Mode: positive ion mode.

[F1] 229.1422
S (above 30% of base peak) at m/z 81.0694 [C6H9+] 95.0850 [C7H11+] 109.1007 [C8H13+] 119.0849 [C9H11+] 123.1160 [C9H15+] 133.1004 [C10H13+ (loss of C2H8O4)] 147.1160 [C11H15+ (loss of CH6O4)] 165.1265 [C11H17O+ (loss of CH2O2 + H2O)] 229.1426 [precursor].
M (5-30%) at m/z 67.0540 [C5H7+] 69.0696 [C5H9+] 71.9422 83.0851 [C6H11+] 137.0953 [C9H13O+ (loss of C3H8O3)] 151.1110 [C10H15O+ (loss of C2H6O3)] 175.1109 [C12H15O+ (loss of 3 H2O)] 176.1506 211.1321 [C12H19O3+ (loss of H2O)].
Call: Ion formula C12H21O4+; adduct and structure open. Observed at 491 s.

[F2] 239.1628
S (above 30% of base peak) at m/z 115.0383 [C5H7O3+] 207.1368 [C13H19O2+ (loss of CH4O)].
M (5-30%) at m/z 81.0704 [C6H9+] 95.0850 [C7H11+] 97.0642 [C6H9O+] 107.0849 [C8H11+] 109.1006 [C8H13+] 119.0849 [C9H11+] 123.0797 [C8H11O+] 133.1005 [C10H13+] 137.0954 [C9H13O+] 147.1160 [C11H15+ (loss of C3H8O3)] 151.0745 [C9H11O2+ (loss of C5H12O)] 161.1315 [C12H17+ (loss of C2H6O3)] 179.1418 [C12H19O+ (loss of C2H4O2)] 189.1264 [C13H17O+ (loss of CH6O2)] 221.1523 [C14H21O2+ (loss of H2O)] 239.1623 [precursor].
Call: Ion formula C14H23O3+; adduct and structure open. Observed at 492 s.

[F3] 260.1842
S (above 30% of base peak) at m/z 147.1159 [C11H15+] 165.1265 [C11H17O+ (loss of C2H9NO3)] 183.1370 [C11H19O2+ (loss of C2H7NO2)] 193.1213 [C12H17O2+ (loss of CH9NO2)] 211.1317 [C12H19O3+ (loss of CH7NO)] 225.1472 [C13H21O3+ (loss of H2O + NH3)] 229.1422 [C12H21O4+ (loss of CH5N)].
M (5-30%) at m/z 81.0695 [C6H9+] 123.1162 [C9H15+] 151.1108 [C10H15O+] 175.1110 [C12H15O+ (loss of CH11NO3)] 243.1578 [C13H23O4+ (loss of NH3)].
W (below 5%) at m/z 95.0849 [C7H11+] 121.1003 137.1319 [C10H17+].
Call: Ion formula C13H26NO4+; adduct and structure open. Observed at 492 s.

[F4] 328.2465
S (above 30% of base peak) at m/z 158.1166 [C8H16NO2+] 176.1272 [C8H18NO3+] 328.2466 [precursor].
M (5-30%) at m/z 140.1062 [C8H14NO+] 310.2356 [C18H32NO3+ (loss of H2O)].
W (below 5%) at m/z 95.0850 123.0798 [C8H11O+] 141.0900.
Call: Level 3: C18H33NO4 | [M+H]+ | CC(C)CC1NC(=O)CCCCCCCC(C)OC(=O)CC1O or isomer. Observed at 492 s.

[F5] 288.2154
S (above 30% of base peak) at m/z 227.2186 239.1628 [C14H23O3+ (loss of CH7NO)].
M (5-30%) at m/z 57.0698 [C4H9+] 81.0693 [C6H9+] 95.0849 [C7H11+] 109.1005 [C8H13+] 113.0590 [C6H9O2+] 121.1004 137.0955 [C9H13O+] 141.0900 [C8H13O2+] 175.1471 [C13H19+] 207.1731 [C14H23O+ (loss of CH7NO3)] 211.1676 [C13H23O2+ (loss of C2H7NO2)] 221.1523 [C14H21O2+ (loss of CH9NO2)] 225.1839 [C14H25O2+ (loss of CH5NO2)] 235.1678 [C15H23O2+ (loss of 2 H2O + NH3)] 253.1784 [C15H25O3+ (loss of H2O + NH3)] 271.1888 [C15H27O4+ (loss of NH3)].
Call: C15H30NO4+; most likely C15H26O4 as [M+NH4]+. No structure assigned. Observed at 493 s.

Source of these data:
Listed for the study as a whole: environmental samples, Synechococcus
Acquired on: Q Exactive Plus
Preparation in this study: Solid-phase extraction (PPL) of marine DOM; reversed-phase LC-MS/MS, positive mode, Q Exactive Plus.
Method: positive mode MS2, Q Exactive Plus
Material: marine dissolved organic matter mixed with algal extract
Project: DOM Inter-Laboratory-LCMS-2021-Lab030
Keywords: DOM, Interlab study
